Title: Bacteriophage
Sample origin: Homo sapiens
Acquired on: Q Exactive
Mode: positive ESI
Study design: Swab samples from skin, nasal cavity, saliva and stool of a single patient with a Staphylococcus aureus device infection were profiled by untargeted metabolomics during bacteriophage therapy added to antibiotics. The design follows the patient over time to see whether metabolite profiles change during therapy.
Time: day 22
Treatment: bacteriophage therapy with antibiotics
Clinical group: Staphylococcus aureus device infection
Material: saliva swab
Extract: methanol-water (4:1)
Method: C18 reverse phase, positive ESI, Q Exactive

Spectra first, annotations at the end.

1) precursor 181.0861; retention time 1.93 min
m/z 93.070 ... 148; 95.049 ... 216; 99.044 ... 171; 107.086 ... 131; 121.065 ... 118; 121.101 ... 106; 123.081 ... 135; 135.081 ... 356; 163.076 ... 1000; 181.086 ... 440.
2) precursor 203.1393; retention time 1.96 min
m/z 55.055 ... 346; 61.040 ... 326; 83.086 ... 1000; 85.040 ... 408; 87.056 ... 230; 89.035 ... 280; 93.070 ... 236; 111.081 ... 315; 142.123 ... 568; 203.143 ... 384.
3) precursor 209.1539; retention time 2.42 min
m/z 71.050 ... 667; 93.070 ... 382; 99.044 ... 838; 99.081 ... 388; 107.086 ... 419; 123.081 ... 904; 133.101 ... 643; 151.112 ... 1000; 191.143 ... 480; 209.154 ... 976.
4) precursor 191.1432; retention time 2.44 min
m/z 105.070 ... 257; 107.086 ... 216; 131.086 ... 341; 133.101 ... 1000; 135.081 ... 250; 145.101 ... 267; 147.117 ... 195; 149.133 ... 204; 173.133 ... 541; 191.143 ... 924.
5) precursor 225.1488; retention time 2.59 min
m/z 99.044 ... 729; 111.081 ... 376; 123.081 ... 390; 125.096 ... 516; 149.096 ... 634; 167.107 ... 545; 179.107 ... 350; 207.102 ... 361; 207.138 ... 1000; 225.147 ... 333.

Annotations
1 (181.0861): Composition C10H13O3+; not identified further.
Annotated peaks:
  93.070 C7H9+ (loss of C3H4O3)
  95.049 C6H7O+ (loss of C4H6O2)
  99.044 C5H7O2+ (loss of C5H6O)
  107.086 C8H11+ (loss of C2H2O3)
  121.065 C8H9O+ (loss of C2H4O2)
  123.081 C8H11O+ (loss of C2H2O2)
  135.081 C9H11O+ (loss of CH2O2)
  163.076 C10H11O2+ (loss of H2O)
  181.086 C10H13O3+ precursor
2 (203.1393): Likely formula C9H18N2O3 ([M+H]+, ion C9H19N2O3+).
Annotated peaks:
  55.055 C4H7+
  83.086 C6H11+
  85.040 C3H5N2O+
  87.056 C3H7N2O+
  89.035 C2H5N2O2+
  93.070 C7H9+
  111.081 C7H11O+ (loss of C2H8N2O2)
  142.123 C8H16NO+ (loss of CH3NO2)
3 (209.1539): Likely formula C13H20O2 ([M+H]+, ion C13H21O2+).
Structure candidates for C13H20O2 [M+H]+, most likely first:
  CC(=O)C=CC12OC1(C)CCCC2(C)C 0.16
  3,5,5-trimethyl-4-(3-oxobutyl)cyclohex-2-en-1-one, CC(=O)CCC1C(C)=CC(=O)CC1(C)C 0.09
  none of these 0.75
Annotated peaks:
  71.050 C4H7O+
  93.070 C7H9+
  99.044 C5H7O2+
  99.081 C6H11O+
  107.086 C8H11+
  123.081 C8H11O+ (loss of C5H10O)
  133.101 C10H13+ (loss of C3H8O2)
  151.112 C10H15O+ (loss of C3H6O)
  191.143 C13H19O+ (loss of H2O)
  209.154 C13H21O2+ precursor
4 (191.1432): Composition C13H19O+; not identified further.
Annotated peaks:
  105.070 C8H9+ (loss of C5H10O)
  107.086 C8H11+ (loss of C5H8O)
  131.086 C10H11+ (loss of C3H8O)
  133.101 C10H13+ (loss of C3H6O)
  135.081 C9H11O+ (loss of C4H8)
  145.101 C11H13+ (loss of C2H6O)
  147.117 C11H15+ (loss of C2H4O)
  149.133 C11H17+ (loss of C2H2O)
  173.133 C13H17+ (loss of H2O)
  191.143 C13H19O+ precursor
5 (225.1488): Likely formula C13H20O3 ([M+H]+, ion C13H21O3+).
Annotated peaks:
  99.044 C5H7O2+
  111.081 C7H11O+
  123.081 C8H11O+
  125.096 C8H13O+
  149.096 C10H13O+ (loss of C3H8O2)
  167.107 C10H15O2+ (loss of C3H6O)
  179.107 C11H15O2+ (loss of C2H6O)
  207.138 C13H19O2+ (loss of H2O)
  225.147 C13H21O3+ precursor
